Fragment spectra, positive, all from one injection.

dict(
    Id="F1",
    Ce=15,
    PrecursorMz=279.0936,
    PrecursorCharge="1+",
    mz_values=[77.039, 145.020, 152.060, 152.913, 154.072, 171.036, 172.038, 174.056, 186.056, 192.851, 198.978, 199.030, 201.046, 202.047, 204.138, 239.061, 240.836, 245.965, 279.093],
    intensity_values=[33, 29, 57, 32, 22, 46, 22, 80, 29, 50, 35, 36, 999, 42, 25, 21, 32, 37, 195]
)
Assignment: Triphenylphosphine oxide, O=P(c1ccccc1)(c1ccccc1)c1ccccc1; C18H15OP, [M+H]+. No standard was run. Class: Benzene and substituted derivatives. (p = 1.00). tR 5.8 min.
Structure candidates for C18H15OP [M+H]+, most likely first: Triphenylphosphine oxide, O=P(c1ccccc1)(c1ccccc1)c1ccccc1: 100%; none of these: 0%
Assigned peaks: m/z 279.093 precursor; m/z 201.046 C12H10OP+ from *P(=O)(c1ccccc1)c1ccccc1

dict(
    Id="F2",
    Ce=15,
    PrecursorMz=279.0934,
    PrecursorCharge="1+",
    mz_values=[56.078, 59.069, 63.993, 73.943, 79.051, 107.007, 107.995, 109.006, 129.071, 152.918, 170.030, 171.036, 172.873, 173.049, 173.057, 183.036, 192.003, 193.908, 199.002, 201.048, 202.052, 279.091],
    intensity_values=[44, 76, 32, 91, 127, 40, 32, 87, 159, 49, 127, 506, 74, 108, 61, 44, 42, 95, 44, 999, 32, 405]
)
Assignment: Triphenylphosphine oxide, O=P(c1ccccc1)(c1ccccc1)c1ccccc1; C18H15OP, [M+H]+. No standard was run. Class: Benzene and substituted derivatives. (p = 1.00). tR 6.2 min.
Structure candidates for C18H15OP [M+H]+, most likely first: Triphenylphosphine oxide, O=P(c1ccccc1)(c1ccccc1)c1ccccc1: 100%; none of these: 0%
Assigned peaks: m/z 279.091 precursor; m/z 201.048 C12H10OP+ from *P(=O)(c1ccccc1)c1ccccc1

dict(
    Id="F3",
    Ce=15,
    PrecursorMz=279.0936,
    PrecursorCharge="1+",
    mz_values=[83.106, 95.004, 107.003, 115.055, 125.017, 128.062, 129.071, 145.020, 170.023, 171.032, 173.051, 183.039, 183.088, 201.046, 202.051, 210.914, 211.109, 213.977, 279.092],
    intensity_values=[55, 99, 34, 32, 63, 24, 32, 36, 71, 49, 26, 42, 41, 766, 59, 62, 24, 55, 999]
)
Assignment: Triphenylphosphine oxide, O=P(c1ccccc1)(c1ccccc1)c1ccccc1; C18H15OP, [M+H]+. No standard was run. Class: Benzene and substituted derivatives. (p = 1.00). tR 7.1 min.
Structure candidates for C18H15OP [M+H]+, most likely first: Triphenylphosphine oxide, O=P(c1ccccc1)(c1ccccc1)c1ccccc1: 100%; none of these: 0%
Assigned peaks: m/z 279.092 precursor; m/z 201.046 C12H10OP+ from *P(=O)(c1ccccc1)c1ccccc1

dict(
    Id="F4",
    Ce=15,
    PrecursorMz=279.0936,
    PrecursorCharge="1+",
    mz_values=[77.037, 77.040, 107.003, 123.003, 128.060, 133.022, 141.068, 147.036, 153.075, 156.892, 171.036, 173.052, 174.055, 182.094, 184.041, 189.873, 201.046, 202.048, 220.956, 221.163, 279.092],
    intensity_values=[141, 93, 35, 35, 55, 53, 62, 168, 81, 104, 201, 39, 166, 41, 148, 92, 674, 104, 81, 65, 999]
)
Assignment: Triphenylphosphine oxide, O=P(c1ccccc1)(c1ccccc1)c1ccccc1; C18H15OP, [M+H]+. No standard was run. Class: Benzene and substituted derivatives. (p = 1.00). tR 7.1 min.
Structure candidates for C18H15OP [M+H]+, most likely first: Triphenylphosphine oxide, O=P(c1ccccc1)(c1ccccc1)c1ccccc1: 100%; none of these: 0%
Assigned peaks: m/z 279.092 precursor; m/z 201.046 C12H10OP+ from *P(=O)(c1ccccc1)c1ccccc1

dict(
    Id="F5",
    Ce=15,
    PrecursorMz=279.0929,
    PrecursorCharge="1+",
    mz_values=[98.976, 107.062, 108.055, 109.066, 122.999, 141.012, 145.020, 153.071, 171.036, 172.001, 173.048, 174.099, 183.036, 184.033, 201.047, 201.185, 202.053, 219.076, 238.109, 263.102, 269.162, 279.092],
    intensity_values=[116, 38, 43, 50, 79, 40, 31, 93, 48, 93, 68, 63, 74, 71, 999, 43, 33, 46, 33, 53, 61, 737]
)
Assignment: Triphenylphosphine oxide, O=P(c1ccccc1)(c1ccccc1)c1ccccc1; C18H15OP, [M+H]+. No standard was run. Class: Benzene and substituted derivatives. (p = 1.00). tR 7.8 min.
Structure candidates for C18H15OP [M+H]+, most likely first: Triphenylphosphine oxide, O=P(c1ccccc1)(c1ccccc1)c1ccccc1: 100%; none of these: 0%
Assigned peaks: m/z 279.092 precursor; m/z 201.047 C12H10OP+ from *P(=O)(c1ccccc1)c1ccccc1; m/z 122.999 C6H4OP+ (loss of C12H12)

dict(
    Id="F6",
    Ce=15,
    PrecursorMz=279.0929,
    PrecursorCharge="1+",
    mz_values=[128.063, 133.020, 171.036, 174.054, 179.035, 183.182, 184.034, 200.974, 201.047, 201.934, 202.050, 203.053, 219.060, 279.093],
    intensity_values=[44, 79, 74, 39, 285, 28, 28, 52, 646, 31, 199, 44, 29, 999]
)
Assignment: Triphenylphosphine oxide, O=P(c1ccccc1)(c1ccccc1)c1ccccc1; C18H15OP, [M+H]+. No standard was run. Class: Benzene and substituted derivatives. (p = 0.97). tR 7.8 min.
Structure candidates for C18H15OP [M+H]+, most likely first: Triphenylphosphine oxide, O=P(c1ccccc1)(c1ccccc1)c1ccccc1: 97%; none of these: 3%
Assigned peaks: m/z 279.093 precursor; m/z 201.047 C12H10OP+ from *P(=O)(c1ccccc1)c1ccccc1

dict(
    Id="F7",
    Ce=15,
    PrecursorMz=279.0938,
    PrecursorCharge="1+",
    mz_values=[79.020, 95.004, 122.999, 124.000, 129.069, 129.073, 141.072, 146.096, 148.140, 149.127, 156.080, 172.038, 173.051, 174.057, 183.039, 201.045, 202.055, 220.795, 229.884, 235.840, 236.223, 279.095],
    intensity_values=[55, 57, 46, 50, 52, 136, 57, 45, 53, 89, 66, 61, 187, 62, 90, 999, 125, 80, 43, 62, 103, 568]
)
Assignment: Triphenylphosphine oxide, O=P(c1ccccc1)(c1ccccc1)c1ccccc1; C18H15OP, [M+H]+. No standard was run. Class: Benzene and substituted derivatives. (p = 1.00). tR 8.3 min.
Structure candidates for C18H15OP [M+H]+, most likely first: Triphenylphosphine oxide, O=P(c1ccccc1)(c1ccccc1)c1ccccc1: 100%; none of these: 0%
Assigned peaks: m/z 279.095 precursor; m/z 201.045 C12H10OP+ from *P(=O)(c1ccccc1)c1ccccc1; m/z 122.999 C6H4OP+ (loss of C12H12)

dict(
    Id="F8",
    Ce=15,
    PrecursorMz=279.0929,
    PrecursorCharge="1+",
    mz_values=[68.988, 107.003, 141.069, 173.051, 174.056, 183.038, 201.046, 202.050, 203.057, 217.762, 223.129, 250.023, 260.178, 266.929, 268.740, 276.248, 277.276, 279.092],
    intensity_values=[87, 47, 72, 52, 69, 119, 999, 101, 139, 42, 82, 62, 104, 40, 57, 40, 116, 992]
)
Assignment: Triphenylphosphine oxide, O=P(c1ccccc1)(c1ccccc1)c1ccccc1; C18H15OP, [M+H]+. No standard was run. Class: Benzene and substituted derivatives. (p = 1.00). tR 9.4 min.
Structure candidates for C18H15OP [M+H]+, most likely first: Triphenylphosphine oxide, O=P(c1ccccc1)(c1ccccc1)c1ccccc1: 100%; none of these: 0%
Assigned peaks: m/z 279.092 precursor; m/z 201.046 C12H10OP+ from *P(=O)(c1ccccc1)c1ccccc1

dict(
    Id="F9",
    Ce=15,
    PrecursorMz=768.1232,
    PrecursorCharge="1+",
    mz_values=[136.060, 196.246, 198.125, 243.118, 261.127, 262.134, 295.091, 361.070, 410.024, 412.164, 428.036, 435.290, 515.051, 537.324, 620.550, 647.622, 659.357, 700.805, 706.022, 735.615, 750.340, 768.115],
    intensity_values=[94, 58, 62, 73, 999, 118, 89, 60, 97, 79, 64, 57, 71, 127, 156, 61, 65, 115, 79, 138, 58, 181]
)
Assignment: [M+H]+ of C21H36N7O16P3S: Coenzyme a, CC(C)(COP(=O)(O)OP(=O)(O)OCC1OC(n2cnc3c(N)ncnc32)C(O)C1OP(=O)(O)O)C(O)C(=O)NCCC(=O)NCCS, or an isomer much like it. Class: Purine nucleotides. (p = 1.00). tR 9.5 min.
Structure candidates for C21H36N7O16P3S [M+H]+, most likely first: Coenzyme a, CC(C)(COP(=O)(O)OP(=O)(O)OCC1OC(n2cnc3c(N)ncnc32)C(O)C1OP(=O)(O)O)C(O)C(=O)NCCC(=O)NCCS: 32%; CC(C)(COP(=O)(O)OP(=O)(O)OCC1OC(n2cnc3c(N)ncnc32)C(OP(=O)(O)O)C1O)C(O)C(=O)NCCC(=O)NCCS: 24%; CC(C)(CC(O)C(=O)NCCC(=O)NCCS)OP(=O)(O)OP(=O)(O)OCC1OC(n2cnc3c(N)ncnc32)C(O)C1OP(=O)(O)O: 13%; CC(C)(COP(=O)(OCC1OC(n2cnc3c(N)ncnc32)C(O)C1OP(=O)(O)O)OP(=O)(O)O)C(O)C(=O)NCCC(=O)NCCS: 4%; none of these: 27%

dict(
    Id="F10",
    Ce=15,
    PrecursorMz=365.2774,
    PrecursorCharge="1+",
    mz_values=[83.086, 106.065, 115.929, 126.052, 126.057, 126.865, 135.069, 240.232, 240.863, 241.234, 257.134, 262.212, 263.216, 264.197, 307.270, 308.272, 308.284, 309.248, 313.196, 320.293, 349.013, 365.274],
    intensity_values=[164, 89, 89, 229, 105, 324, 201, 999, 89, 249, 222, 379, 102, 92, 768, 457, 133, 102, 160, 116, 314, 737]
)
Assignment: [M+Na]+ of C19H38N2O3: Lauramidopropyl betaine, CCCCCCCCCCCC(=O)NCCC[N+](C)(C)CC(=O)[O-], or an isomer much like it. (p = 0.97). tR 9.8 min.
Structure candidates for C19H38N2O3 [M+Na]+, most likely first: Lauramidopropyl betaine, CCCCCCCCCCCC(=O)NCCC[N+](C)(C)CC(=O)[O-]: 97%; none of these: 3%
Assigned peaks: m/z 365.274 precursor; m/z 309.248 C16H34N2NaO2+ (loss of C3H4O); m/z 264.197 C16H26NO2+ (loss of C3H12NNaO); m/z 262.212 C15H29NNaO+ (loss of C4H9NO2); m/z 240.232 C15H30NO+ (loss of C4H8NNaO2); m/z 126.052 C4H9NNaO2+; m/z 106.065 C7H8N+; m/z 83.086 C6H11+

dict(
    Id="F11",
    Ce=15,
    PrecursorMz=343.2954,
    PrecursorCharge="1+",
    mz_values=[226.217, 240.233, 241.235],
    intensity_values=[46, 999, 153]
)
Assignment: Composition C19H39N2O3+; not identified further. Class: Carboxylic acids and derivatives. (p = 1.00). tR 9.8 min.
Assigned peaks: m/z 240.233 C15H30NO+ (loss of C4H9NO2); m/z 226.217 C14H28NO+ (loss of C5H11NO2)

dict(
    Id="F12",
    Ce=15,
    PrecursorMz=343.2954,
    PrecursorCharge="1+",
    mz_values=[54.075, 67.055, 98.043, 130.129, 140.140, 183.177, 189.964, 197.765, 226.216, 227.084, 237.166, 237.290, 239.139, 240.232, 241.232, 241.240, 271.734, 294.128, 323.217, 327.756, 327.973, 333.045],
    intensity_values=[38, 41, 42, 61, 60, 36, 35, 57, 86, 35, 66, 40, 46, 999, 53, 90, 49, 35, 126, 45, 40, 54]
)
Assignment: Composition C19H39N2O3+; not identified further. Class: Carboxylic acids and derivatives. (p = 0.97). tR 10.0 min.
Assigned peaks: m/z 240.232 C15H30NO+ (loss of C4H9NO2); m/z 226.216 C14H28NO+ (loss of C5H11NO2); m/z 67.055 C5H7+

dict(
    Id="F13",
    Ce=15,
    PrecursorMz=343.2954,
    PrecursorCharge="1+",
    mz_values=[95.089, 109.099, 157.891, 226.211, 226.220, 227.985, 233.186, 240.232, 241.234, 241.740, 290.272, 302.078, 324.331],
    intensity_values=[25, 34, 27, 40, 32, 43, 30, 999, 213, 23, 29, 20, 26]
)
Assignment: Composition C19H39N2O3+; not identified further. Class: Carboxylic acids and derivatives. (p = 1.00). tR 10.0 min.
Assigned peaks: m/z 240.232 C15H30NO+ (loss of C4H9NO2)

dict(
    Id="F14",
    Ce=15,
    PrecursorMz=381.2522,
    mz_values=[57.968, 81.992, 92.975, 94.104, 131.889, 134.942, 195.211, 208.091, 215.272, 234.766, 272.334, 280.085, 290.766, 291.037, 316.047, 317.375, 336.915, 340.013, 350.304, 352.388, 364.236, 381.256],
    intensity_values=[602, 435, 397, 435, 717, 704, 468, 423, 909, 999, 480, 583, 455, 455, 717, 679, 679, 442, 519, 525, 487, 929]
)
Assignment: Unassigned. tR 10.0 min.

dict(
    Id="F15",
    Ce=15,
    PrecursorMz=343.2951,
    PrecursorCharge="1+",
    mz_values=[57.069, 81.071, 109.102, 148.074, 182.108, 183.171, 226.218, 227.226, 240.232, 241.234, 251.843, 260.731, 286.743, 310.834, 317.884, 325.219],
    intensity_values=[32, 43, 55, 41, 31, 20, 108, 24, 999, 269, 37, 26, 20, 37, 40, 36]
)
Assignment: Composition C19H39N2O3+; not identified further. Class: Carboxylic acids and derivatives. (p = 1.00). tR 10.2 min.
Assigned peaks: m/z 240.232 C15H30NO+ (loss of C4H9NO2); m/z 226.218 C14H28NO+ (loss of C5H11NO2); m/z 148.074 C9H10NO+ (loss of C10H29NO2); m/z 109.102 C8H13+; m/z 81.071 C6H9+

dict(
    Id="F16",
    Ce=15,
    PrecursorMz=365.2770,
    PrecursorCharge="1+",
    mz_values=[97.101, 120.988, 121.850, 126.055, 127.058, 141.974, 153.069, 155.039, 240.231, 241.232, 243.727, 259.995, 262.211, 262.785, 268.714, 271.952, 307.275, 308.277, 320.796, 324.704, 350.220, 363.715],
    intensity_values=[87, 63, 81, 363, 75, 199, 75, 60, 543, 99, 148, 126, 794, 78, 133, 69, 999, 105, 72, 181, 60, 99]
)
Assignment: [M+Na]+ of C19H38N2O3: Lauramidopropyl betaine, CCCCCCCCCCCC(=O)NCCC[N+](C)(C)CC(=O)[O-], or an isomer much like it. Class: Carboxylic acids and derivatives. (p = 0.90). tR 10.3 min.
Structure candidates for C19H38N2O3 [M+Na]+, most likely first: Lauramidopropyl betaine, CCCCCCCCCCCC(=O)NCCC[N+](C)(C)CC(=O)[O-]: 90%; none of these: 10%
Assigned peaks: m/z 307.275 C19H35N2O+ (loss of H3NaO2); m/z 262.211 C15H29NNaO+ (loss of C4H9NO2); m/z 240.231 C15H30NO+ (loss of C4H8NNaO2); m/z 126.055 C6H8NO2+; m/z 97.101 C7H13+

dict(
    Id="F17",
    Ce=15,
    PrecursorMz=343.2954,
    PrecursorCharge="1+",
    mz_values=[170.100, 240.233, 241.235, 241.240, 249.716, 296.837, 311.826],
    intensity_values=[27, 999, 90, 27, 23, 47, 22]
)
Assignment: Composition C19H39N2O3+; not identified further. Class: Carboxylic acids and derivatives. (p = 1.00). tR 10.3 min.
Assigned peaks: m/z 240.233 C15H30NO+ (loss of C4H9NO2)

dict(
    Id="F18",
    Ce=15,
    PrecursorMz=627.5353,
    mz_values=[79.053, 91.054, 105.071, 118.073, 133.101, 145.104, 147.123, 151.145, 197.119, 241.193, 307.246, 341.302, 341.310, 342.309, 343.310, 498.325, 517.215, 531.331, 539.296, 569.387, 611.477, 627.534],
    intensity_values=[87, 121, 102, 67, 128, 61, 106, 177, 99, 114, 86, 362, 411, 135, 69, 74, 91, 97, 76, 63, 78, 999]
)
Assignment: Unassigned. tR 10.7 min.

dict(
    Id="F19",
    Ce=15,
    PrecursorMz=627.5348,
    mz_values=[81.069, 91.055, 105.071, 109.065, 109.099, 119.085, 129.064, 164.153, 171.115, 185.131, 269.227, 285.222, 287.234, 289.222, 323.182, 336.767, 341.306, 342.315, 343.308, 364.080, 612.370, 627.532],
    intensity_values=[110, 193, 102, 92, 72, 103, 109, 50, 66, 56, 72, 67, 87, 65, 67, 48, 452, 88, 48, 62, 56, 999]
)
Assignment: No annotation. tR 10.9 min.

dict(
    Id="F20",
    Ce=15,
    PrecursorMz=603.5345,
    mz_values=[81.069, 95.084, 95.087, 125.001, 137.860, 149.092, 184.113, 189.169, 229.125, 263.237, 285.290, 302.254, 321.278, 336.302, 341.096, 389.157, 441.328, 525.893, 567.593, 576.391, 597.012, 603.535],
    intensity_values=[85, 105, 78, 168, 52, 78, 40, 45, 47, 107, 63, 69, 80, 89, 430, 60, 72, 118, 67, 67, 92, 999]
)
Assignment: Not annotated. tR 11.0 min.

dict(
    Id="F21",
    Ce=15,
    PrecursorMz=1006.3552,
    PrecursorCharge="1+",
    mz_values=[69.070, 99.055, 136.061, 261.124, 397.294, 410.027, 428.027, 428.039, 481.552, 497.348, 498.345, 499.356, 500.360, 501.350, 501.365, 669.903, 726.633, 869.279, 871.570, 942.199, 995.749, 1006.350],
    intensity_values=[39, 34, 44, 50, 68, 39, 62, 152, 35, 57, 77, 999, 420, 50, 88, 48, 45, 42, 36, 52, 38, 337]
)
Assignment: [M+H]+ of C37H66N7O17P3S: Palmityl-CoA, CCCCCCCCCCCCCCCC(=O)SCCNC(=O)CCNC(=O)C(O)C(C)(C)COP(=O)(O)OP(=O)(O)OCC1OC(n2cnc3c(N)ncnc32)C(O)C1OP(=O)(O)O, or an isomer much like it. Class: Fatty Acyls. (p = 0.94). tR 11.1 min.
Structure candidates for C37H66N7O17P3S [M+H]+, most likely first: Palmityl-CoA, CCCCCCCCCCCCCCCC(=O)SCCNC(=O)CCNC(=O)C(O)C(C)(C)COP(=O)(O)OP(=O)(O)OCC1OC(n2cnc3c(N)ncnc32)C(O)C1OP(=O)(O)O: 23%; methylpentadecanoyl-CoA, CCCCCCCCCCCCCC(C)C(=O)SCCNC(=O)CCNC(=O)C(O)C(C)(C)COP(=O)(O)OP(=O)(O)OCC1OC(n2cnc3c(N)ncnc32)C(O)C1OP(=O)(O)O: 7%; CCCCCCCCCC(C)CCCCC(=O)SCCNC(=O)CCNC(=O)C(O)C(C)(C)COP(=O)(O)OP(=O)(O)OCC1OC(n2cnc3c(N)ncnc32)C(O)C1OP(=O)(O)O: 4%; CCCC(C)CCCCCCCCCCC(=O)SCCNC(=O)CCNC(=O)C(O)C(C)(C)COP(=O)(O)OP(=O)(O)OCC1OC(n2cnc3c(N)ncnc32)C(O)C1OP(=O)(O)O: 3%; none of these: 63%

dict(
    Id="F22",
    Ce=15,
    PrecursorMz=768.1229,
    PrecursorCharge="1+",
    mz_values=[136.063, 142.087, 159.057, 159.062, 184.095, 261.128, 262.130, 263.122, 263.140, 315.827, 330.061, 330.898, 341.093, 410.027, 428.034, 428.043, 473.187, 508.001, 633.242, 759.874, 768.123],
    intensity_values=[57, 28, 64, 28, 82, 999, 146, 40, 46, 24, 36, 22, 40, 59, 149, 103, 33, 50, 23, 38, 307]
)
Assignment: [M+H]+ of C21H36N7O16P3S: Coenzyme a, CC(C)(COP(=O)(O)OP(=O)(O)OCC1OC(n2cnc3c(N)ncnc32)C(O)C1OP(=O)(O)O)C(O)C(=O)NCCC(=O)NCCS, or an isomer much like it. Class: Purine nucleotides. (p = 0.94). tR 11.2 min.
Structure candidates for C21H36N7O16P3S [M+H]+, most likely first: Coenzyme a, CC(C)(COP(=O)(O)OP(=O)(O)OCC1OC(n2cnc3c(N)ncnc32)C(O)C1OP(=O)(O)O)C(O)C(=O)NCCC(=O)NCCS: 49%; none of these: 51%

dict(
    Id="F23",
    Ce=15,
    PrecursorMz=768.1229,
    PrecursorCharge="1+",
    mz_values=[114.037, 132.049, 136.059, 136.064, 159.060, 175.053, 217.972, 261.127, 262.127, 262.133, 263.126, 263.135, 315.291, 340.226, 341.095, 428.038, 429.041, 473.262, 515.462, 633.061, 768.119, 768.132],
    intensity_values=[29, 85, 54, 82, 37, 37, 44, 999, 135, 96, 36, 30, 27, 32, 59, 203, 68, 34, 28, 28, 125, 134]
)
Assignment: [M+H]+ of C21H36N7O16P3S: Coenzyme a, CC(C)(COP(=O)(O)OP(=O)(O)OCC1OC(n2cnc3c(N)ncnc32)C(O)C1OP(=O)(O)O)C(O)C(=O)NCCC(=O)NCCS, or an isomer much like it. Class: Purine nucleotides. (p = 0.94). tR 11.2 min.
Structure candidates for C21H36N7O16P3S [M+H]+, most likely first: Coenzyme a, CC(C)(COP(=O)(O)OP(=O)(O)OCC1OC(n2cnc3c(N)ncnc32)C(O)C1OP(=O)(O)O)C(O)C(=O)NCCC(=O)NCCS: 49%; none of these: 51%
Assigned peaks: m/z 768.119 precursor; m/z 132.049 C5H10NOS+

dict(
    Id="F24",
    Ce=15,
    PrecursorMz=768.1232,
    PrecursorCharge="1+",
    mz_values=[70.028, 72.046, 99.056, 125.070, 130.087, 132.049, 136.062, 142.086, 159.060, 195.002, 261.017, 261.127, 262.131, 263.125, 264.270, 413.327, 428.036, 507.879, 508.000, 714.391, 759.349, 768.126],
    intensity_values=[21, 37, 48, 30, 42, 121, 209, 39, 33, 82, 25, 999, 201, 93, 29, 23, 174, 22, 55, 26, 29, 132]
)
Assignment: [M+H]+ of C21H36N7O16P3S: Coenzyme a, CC(C)(COP(=O)(O)OP(=O)(O)OCC1OC(n2cnc3c(N)ncnc32)C(O)C1OP(=O)(O)O)C(O)C(=O)NCCC(=O)NCCS, or an isomer much like it. Class: Purine nucleotides. (p = 0.94). tR 11.3 min.
Structure candidates for C21H36N7O16P3S [M+H]+, most likely first: Coenzyme a, CC(C)(COP(=O)(O)OP(=O)(O)OCC1OC(n2cnc3c(N)ncnc32)C(O)C1OP(=O)(O)O)C(O)C(=O)NCCC(=O)NCCS: 49%; none of these: 51%
Assigned peaks: m/z 768.126 precursor; m/z 132.049 C5H10NOS+; m/z 130.087 C6H12NO2+; m/z 99.056 C4H7N2O+

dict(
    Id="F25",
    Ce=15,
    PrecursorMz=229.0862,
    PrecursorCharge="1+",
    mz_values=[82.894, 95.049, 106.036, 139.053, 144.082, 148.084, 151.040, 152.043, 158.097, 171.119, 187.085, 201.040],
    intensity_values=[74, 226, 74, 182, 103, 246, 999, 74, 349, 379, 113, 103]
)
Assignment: Composition C14H13O3+; not identified further. (p = 0.90). tR 11.5 min.
Structure candidates for C14H12O3 [M+H]+, most likely first: oxybenzone, COc1ccc(C(=O)c2ccccc2)c(O)c1: 30%; none of these: 70%
Assigned peaks: m/z 151.040 C8H7O3+ (loss of C6H6); m/z 139.053 C11H7+ (loss of C3H6O3); m/z 95.049 C6H7O+ (loss of C8H6O2)

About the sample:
Acquired on: Waters SYNAPT G2-S
